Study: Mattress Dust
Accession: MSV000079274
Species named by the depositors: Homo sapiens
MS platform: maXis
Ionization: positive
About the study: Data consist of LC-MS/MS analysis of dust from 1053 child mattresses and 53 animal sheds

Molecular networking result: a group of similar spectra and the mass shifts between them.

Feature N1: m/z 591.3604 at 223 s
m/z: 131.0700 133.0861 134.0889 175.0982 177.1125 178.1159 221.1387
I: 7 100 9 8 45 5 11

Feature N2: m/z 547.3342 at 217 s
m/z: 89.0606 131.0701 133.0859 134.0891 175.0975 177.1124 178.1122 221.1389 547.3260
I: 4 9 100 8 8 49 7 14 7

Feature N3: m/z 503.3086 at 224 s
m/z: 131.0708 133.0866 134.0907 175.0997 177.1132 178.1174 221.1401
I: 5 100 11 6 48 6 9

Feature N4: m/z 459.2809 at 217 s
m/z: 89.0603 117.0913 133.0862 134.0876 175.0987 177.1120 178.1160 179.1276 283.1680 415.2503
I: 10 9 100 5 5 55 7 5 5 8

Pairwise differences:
N2 vs N3: delta m/z 44.0256, +C2H4O
N1 vs N3: delta m/z 88.0518, +C4H8O2
N3 vs N4: delta m/z 44.0276, +C2H4O

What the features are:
N3: Level 3: C22H46O12 | [M+H]+ | undecaethylene glycol or isomer | OCCOCCOCCOCCOCCOCCOCCOCCOCCOCCOCCO. Compound class: Organooxygen compounds.
N2: Composition C24H51O13+; not identified further. Class: Organooxygen compounds.
N1: Composition C26H55O14+; not identified further. Class: Organooxygen compounds.
N4: Level 3: C20H42O11 | [M+H]+ | decaethylene glycol or isomer | C(COCCOCCOCCOCCOCCOCCOCCOCCO)OCCO. (Organooxygen compounds)
